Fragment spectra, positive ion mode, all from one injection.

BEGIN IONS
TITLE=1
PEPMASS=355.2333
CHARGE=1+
87.0442 78 C4H7O2+
89.0599 999 C4H9O2+
101.0599 48 C5H9O2+
103.0755 145 C5H11O2+
133.0861 423 C6H13O3+
147.1016 154 C7H15O3+
177.1125 77 C8H17O4+ loss of C8H18O4
191.1282 39
203.1066 34
217.1219 32
231.1019 35
245.1177 44
273.1126 52
291.1234 61
319.1183 58
319.1546 30
337.1301 58
END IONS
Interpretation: Likely formula C16H34O8 ([M+H]+, ion C16H35O8+). Class: Organooxygen compounds. Retention time: 255 s.

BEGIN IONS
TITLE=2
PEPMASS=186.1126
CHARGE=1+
81.0701 148 C6H9+ loss of C3H7NO3
109.0648 999 C7H9O+ loss of C2H7NO2
111.0440 88 C6H7O2+ loss of C3H9NO
123.0804 206 C8H11O+ loss of CH5NO2
169.0859 197 C9H13O3+ loss of NH3
END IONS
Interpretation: Composition C9H16NO3+; not identified further. Retention time: 250 s.

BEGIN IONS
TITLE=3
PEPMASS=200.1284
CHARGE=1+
95.0857 154 C7H11+ loss of C3H7NO3
119.0857 76 C9H11+ loss of CH7NO3
121.1013 205 C9H13+ loss of CH5NO3
123.0805 680 C8H11O+ loss of C2H7NO2
147.0805 205 C10H11O+ loss of 2 H2O + NH3
165.0912 999 C10H13O2+ loss of H2O + NH3
183.1017 147 C10H15O3+ loss of NH3
END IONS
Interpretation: Likely formula C10H14O3 ([M+NH4]+, ion C10H18NO3+). Retention time: 263 s.

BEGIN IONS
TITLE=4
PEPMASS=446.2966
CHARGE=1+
87.0442 102 C4H7O2+
89.0598 999 C4H9O2+
103.0754 37
131.0704 34
133.0860 601 C6H13O3+
147.1016 58 C7H15O3+
177.1123 169 C8H17O4+
283.1754 43 C12H27O7+ loss of C7H17NO3
327.2016 36
429.2697 85 C19H41O10+ loss of NH3
END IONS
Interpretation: Likely formula C19H40O10 ([M+NH4]+, ion C19H44NO10+). Class: Organooxygen compounds. Retention time: 255 s.
Ranked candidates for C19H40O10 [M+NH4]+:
  CC(O)COCCOCCOCCOCCOCCOCCOCCOCCO 0.27
  CC(CO)OCCOCCOCCOCCOCCOCCOCCOCCO (in silico) 0.09
  nonaethylene glycol monomethyl ether, COCCOCCOCCOCCOCCOCCOCCOCCOCCO 0.07
  OCCCOCCOCCOCCOCCOCCOCCOCCOCCO (in silico) 0.04
  something else 0.53

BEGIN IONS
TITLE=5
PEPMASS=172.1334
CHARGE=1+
81.0701 59 C6H9+ loss of C3H9NO2
83.0857 51 C6H11+ loss of C3H7NO2
91.0542 34
95.0856 73 C7H11+ loss of C2H7NO2
99.0441 34
109.1012 999 C8H13+ loss of CH5NO2
111.0805 42 C7H11O+ loss of C2H7NO
119.0856 83 C9H11+ loss of 2 H2O + NH3
137.0961 58 C9H13O+ loss of H2O + NH3
155.1066 121 C9H15O2+ loss of NH3
172.1331 61 precursor
END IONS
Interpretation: Likely formula C9H14O2 ([M+NH4]+, ion C9H18NO2+). Retention time: 249 s.

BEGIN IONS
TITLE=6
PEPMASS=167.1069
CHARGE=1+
79.0545 91 C6H7+ loss of C4H8O2
81.0702 120 C6H9+ loss of C4H6O2
84.9600 113
85.0650 448 C5H9O+ loss of C5H6O
91.0544 65 C7H7+ loss of C3H8O2
93.0701 101 C7H9+ loss of C3H6O2
95.0857 60 C7H11+ loss of C3H4O2
105.0701 42 C8H9+ loss of C2H6O2
107.0857 260 C8H11+ loss of C2H4O2
109.0650 999 C7H9O+ loss of C3H6O
121.1013 149 C9H13+ loss of CH2O2
123.0806 220 C8H11O+ loss of C2H4O
125.0962 125 C8H13O+ loss of C2H2O
131.0857 111 C10H11+ loss of 2 H2O
139.1119 46 C9H15O+ loss of CO
149.0600 53
149.0963 129 C10H13O+ loss of H2O
167.1068 160 precursor
END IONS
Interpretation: Likely formula C10H14O2 ([M+H]+, ion C10H15O2+). Retention time: 257 s.

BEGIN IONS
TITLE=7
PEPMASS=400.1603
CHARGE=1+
89.0599 643 C4H9O2+
133.0861 685 C6H13O3+
273.1126 381 C16H17O4+ loss of C2H9NO5
275.1281 210 C16H19O4+ loss of C2H7NO5
283.1329 225
291.1234 211 C16H19O5+ loss of C2H7NO4
301.1075 417 C17H17O5+ loss of CH9NO4
301.1438 436
319.1181 598 C17H19O6+ loss of CH7NO3
319.1546 337
329.1385 295
337.1286 463 C17H21O7+ loss of CH5NO2
347.1124 556 C18H19O7+ loss of 2 H2O + NH3
347.1499 541
365.1230 999 C18H21O8+ loss of H2O + NH3
365.1614 556
383.1298 528
383.1721 241
END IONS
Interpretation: Likely formula C18H22O9 ([M+NH4]+, ion C18H26NO9+). Retention time: 259 s.

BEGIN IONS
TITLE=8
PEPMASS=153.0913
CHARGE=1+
91.0543 78 C7H7+ loss of C2H6O2
93.0699 667 C7H9+ loss of C2H4O2
95.0492 42 C6H7O+ loss of C3H6O
107.0856 34
111.0805 999 C7H11O+ loss of C2H2O
153.0910 108 precursor
END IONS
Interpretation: Composition C9H13O2+; not identified further. Retention time: 254 s.

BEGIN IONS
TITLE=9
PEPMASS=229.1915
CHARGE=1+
83.0493 43 C5H7O+ loss of C7H18N2O
83.0857 31
86.0603 54 C4H8NO+ loss of C8H17NO
97.0650 57 C6H9O+ loss of C6H16N2O
100.1122 792 C6H14N+ loss of C6H11NO2
113.0598 55 C6H9O2+ loss of C6H16N2
117.1387 44 C6H17N2+ loss of C6H8O2
123.0805 60 C8H11O+ loss of C4H14N2O
131.0704 123
156.1385 495 C9H18NO+ loss of C3H7NO
165.0911 45
173.1650 999 C9H21N2O+ loss of C3H4O
211.1807 53 C12H23N2O+ loss of H2O
229.1913 333 precursor
END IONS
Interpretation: Composition C12H25N2O2+; not identified further. Class: Carboxylic acids and derivatives. Retention time: 256 s.

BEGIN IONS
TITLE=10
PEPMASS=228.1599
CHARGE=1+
95.0856 186 C7H11+ loss of C5H11NO3
109.0647 114 C7H9O+ loss of C5H13NO2
111.0440 130 C6H7O2+ loss of C6H15NO
115.0502 350
119.0857 138 C9H11+ loss of C3H11NO3
121.1013 210 C9H13+ loss of C3H9NO3
123.0805 482 C8H11O+ loss of C4H11NO2
140.1154 129
147.0807 166 C10H11O+ loss of C2H11NO2
165.0912 999 C10H13O2+ loss of C2H9NO
168.1114 171
182.1536 168 C11H20NO+ loss of CH2O2
183.1012 155 C10H15O3+ loss of C2H7N
183.1153 253
193.0859 169
210.1488 622 C12H20NO2+ loss of H2O
211.0967 336
228.1595 465 precursor
END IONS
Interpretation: Composition C12H22NO3+; not identified further. Retention time: 264 s.

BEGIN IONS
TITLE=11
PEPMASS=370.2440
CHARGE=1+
87.0442 67 C4H7O2+
89.0599 600 C4H9O2+
101.0599 999 C5H9O2+
115.0755 67 C6H11O2+
133.0861 418 C6H13O3+
145.0861 91 C7H13O3+
177.1126 66 C8H17O4+ loss of C8H19NO4
271.1329 42
289.1072 54
289.1434 49
307.1176 63
317.1018 44
317.1384 72
335.1122 103
335.1490 102
352.1396 49
353.1229 95
353.1604 66
END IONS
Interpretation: Likely formula C16H32O8 ([M+NH4]+, ion C16H36NO8+). Retention time: 252 s.
Ranked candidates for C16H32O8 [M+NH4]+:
  1,4,7,10,13,16,19,22-octaoxacyclotetracosane, C1COCCOCCOCCOCCOCCOCCOCCO1 0.14
  CCOC(=O)CCOCCOCCOCCOCCOCCOC 0.05
  something else 0.81

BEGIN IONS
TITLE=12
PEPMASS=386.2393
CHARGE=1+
87.0443 999 C4H7O2+
89.0599 205 C4H9O2+
103.0391 405 C4H7O3+
114.0915 35
133.0861 147 C6H13O3+
147.0655 50 C6H11O4+
177.1124 33
287.1294 52
305.1395 59
323.1499 32
333.1349 73
351.1081 51
351.1458 93
369.1569 41
369.2138 65
386.2345 87 precursor
END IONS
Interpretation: Likely formula C16H32O9 ([M+NH4]+, ion C16H36NO9+). Retention time: 261 s.

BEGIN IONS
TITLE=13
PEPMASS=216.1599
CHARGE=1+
87.0441 81 C4H7O2+ loss of C7H15NO
93.0700 113 C7H9+ loss of C4H13NO3
97.0649 83 C6H9O+ loss of C5H13NO2
101.0599 361 C5H9O2+ loss of C6H13NO
107.0858 58 C8H11+ loss of C3H11NO3
121.1014 619 C9H13+ loss of C2H9NO3
123.0805 999 C8H11O+ loss of C3H11NO2
125.0963 85 C8H13O+ loss of C3H9NO2
135.1173 90 C10H15+ loss of CH7NO3
139.0755 113 C8H11O2+ loss of C3H11NO
139.1120 87 C9H15O+ loss of C2H7NO2
153.0908 81 C9H13O2+ loss of C2H9NO
153.1274 73 C10H17O+ loss of CH5NO2
163.1118 136 C11H15O+ loss of 2 H2O + NH3
181.1223 154 C11H17O2+ loss of H2O + NH3
198.0914 276
198.1271 85
199.0963 66
END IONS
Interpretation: Likely formula C11H18O3 ([M+NH4]+, ion C11H22NO3+). Retention time: 256 s.
Ranked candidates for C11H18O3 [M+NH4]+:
  undecane-2,5,10-trione, CC(=O)CCCCC(=O)CCC(C)=O 0.05
  undecane-2,6,10-trione, CC(=O)CCCC(=O)CCCC(C)=O 0.05
  5-acetylnonane-2,8-dione, CC(=O)CCC(CCC(C)=O)C(C)=O 0.04
  something else 0.86

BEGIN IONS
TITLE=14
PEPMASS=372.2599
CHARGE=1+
87.0442 62 C4H7O2+
89.0598 999 C4H9O2+
101.0599 39
103.0755 147 C5H11O2+
133.0860 574 C6H13O3+
147.1017 177 C7H15O3+
177.1123 132 C8H17O4+ loss of C8H21NO4
191.1279 69 C9H19O4+ loss of C7H19NO4
355.2329 154 C16H35O8+ loss of NH3
END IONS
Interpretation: Likely formula C16H34O8 ([M+NH4]+, ion C16H38NO8+). Class: Organooxygen compounds. Retention time: 255 s.

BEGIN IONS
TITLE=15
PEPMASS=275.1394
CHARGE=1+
105.0699 61 C8H9+ loss of C7H10N2O3
109.0650 68 C7H9O+ loss of C8H10N2O2
122.0601 263 C7H8NO+ loss of C8H11NO2
133.1011 75 C10H13+ loss of C5H6N2O3
136.0757 78 C8H10NO+ loss of C7H9NO2
145.1012 59 C11H13+ loss of C4H6N2O3
159.1171 118 C12H15+ loss of C3H4N2O3
161.0960 122 C11H13O+ loss of C4H6N2O2
165.0908 56 C10H13O2+ loss of C5H6N2O
187.1112 127 C13H15O+ loss of C2H4N2O2
188.1070 155 C12H14NO+ loss of C3H5NO2
190.1225 79 C12H16NO+ loss of C3H3NO2
202.1226 82 C13H16NO+ loss of C2H3NO2
204.1385 210 C13H18NO+ loss of C2HNO2
229.1197 70
230.1178 440 C14H16NO2+ loss of CH3NO
232.1336 118 C14H18NO2+ loss of HNCO
275.1392 999 precursor
END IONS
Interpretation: Composition C15H19N2O3+; not identified further. Retention time: 259 s.

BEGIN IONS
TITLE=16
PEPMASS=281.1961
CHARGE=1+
85.0650 49 C5H9O+ loss of C8H20O5
87.0442 63 C4H7O2+ loss of C9H22O4
89.0598 999 C4H9O2+ loss of C9H20O4
101.0599 84 C5H9O2+ loss of C8H20O4
103.0754 830 C5H11O2+ loss of C8H18O4
147.1016 259 C7H15O3+ loss of C6H14O3
152.1070 73
161.0966 55
161.1174 88 C8H17O3+ loss of C5H12O3
175.1116 58
189.0913 60
205.1432 61 C10H21O4+ loss of C3H8O2
217.1219 65
223.1544 58 C10H23O5+ loss of C3H6O
235.0951 49
245.1169 53
263.1302 63
264.1227 64
END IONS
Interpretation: Likely formula C13H28O6 ([M+H]+, ion C13H29O6+). Class: Organooxygen compounds. Retention time: 250 s.

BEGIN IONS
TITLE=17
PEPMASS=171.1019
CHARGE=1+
79.0545 37
81.0702 44 C6H9+ loss of C3H6O3
83.0494 34
83.0858 299 C6H11+ loss of C3H4O3
91.0544 34
93.0700 356 C7H9+ loss of C2H6O3
97.0650 87 C6H9O+ loss of C3H6O2
97.1012 47 C7H13+ loss of C2H2O3
99.0442 90 C5H7O2+ loss of C4H8O
107.0857 450 C8H11+ loss of CH2O2 + H2O
109.1013 42 C8H13+ loss of CH2O3
111.0443 62 C6H7O2+ loss of C3H8O
111.0806 999 C7H11O+ loss of C2H4O2
125.0962 903 C8H13O+ loss of CH2O2
135.0805 64 C9H11O+ loss of 2 H2O
143.1067 49 C8H15O2+ loss of CO
153.0912 305 C9H13O2+ loss of H2O
171.1010 123 precursor
END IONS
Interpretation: Composition C9H15O3+; not identified further. Retention time: 265 s.

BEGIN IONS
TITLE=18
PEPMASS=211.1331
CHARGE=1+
93.0700 343 C7H9+ loss of C5H10O3
95.0856 104 C7H11+ loss of C5H8O3
97.0650 91 C6H9O+ loss of C6H10O2
99.0442 96 C5H7O2+ loss of C7H12O
107.0856 211 C8H11+ loss of C4H8O3
109.0650 104 C7H9O+ loss of C5H10O2
109.1013 330 C8H13+ loss of C4H6O3
111.0806 250 C7H11O+ loss of C5H8O2
119.0856 138 C9H11+ loss of C3H8O3
123.0806 466 C8H11O+ loss of C4H8O2
133.1013 249 C10H13+ loss of C2H6O3
135.0806 212 C9H11O+ loss of C3H8O2
147.1169 85 C11H15+ loss of CH2O2 + H2O
151.0758 106 C9H11O2+ loss of C3H8O
151.1119 380 C10H15O+ loss of C2H4O2
153.0912 999 C9H13O2+ loss of C3H6O
175.1120 221 C12H15O+ loss of 2 H2O
193.1224 220 C12H17O2+ loss of H2O
END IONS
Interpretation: Likely formula C12H18O3 ([M+H]+, ion C12H19O3+). Retention time: 258 s.
Ranked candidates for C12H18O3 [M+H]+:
  CC(=O)C=CC1C2(C)CC(O)CC1(C)O2 0.19
  Jasmonic acid, CCC=CCC1C(=O)CCC1CC(=O)O 0.07
  something else 0.74

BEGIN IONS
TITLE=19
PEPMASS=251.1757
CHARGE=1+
89.0598 32
101.0598 82 C5H9O2+ loss of C9H14N2
117.0547 55
133.0860 22
163.1237 21
164.1305 20
205.1701 135 C13H21N2+ loss of CH2O2
233.1651 584 C14H21N2O+ loss of H2O
234.1124 30
251.1756 999 precursor
END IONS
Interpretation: Likely formula C14H22N2O2 ([M+H]+, ion C14H23N2O2+). Retention time: 246 s.

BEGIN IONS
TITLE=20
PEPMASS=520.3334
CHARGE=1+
87.0443 94 C4H7O2+
89.0599 999 C4H9O2+
131.0705 33 C6H11O3+
133.0861 676 C6H13O3+
177.1124 192 C8H17O4+
221.1384 34 C10H21O5+
503.3066 106 C22H47O12+ loss of NH3
END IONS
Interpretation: [M+NH4]+, C22H46O12, OCCOCCOCCOCCOCCOCCOCCOCCOCCOCCOCCO, undecaethylene glycol [level 2]. Belongs to Organic oxygen compounds / Organooxygen compounds. Retention time: 257 s.

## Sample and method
Source given for the study: environmental samples
MS platform: Q Exactive
Preparation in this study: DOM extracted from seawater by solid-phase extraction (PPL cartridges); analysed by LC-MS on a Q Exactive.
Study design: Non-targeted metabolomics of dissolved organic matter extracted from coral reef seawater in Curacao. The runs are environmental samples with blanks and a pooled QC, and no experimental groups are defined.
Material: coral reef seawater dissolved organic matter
Method: Q Exactive LC-MS
Extract: solid-phase extraction (PPL)
Setting: coral reef
Data set: DOM - Curacao Coral Reef
Tags: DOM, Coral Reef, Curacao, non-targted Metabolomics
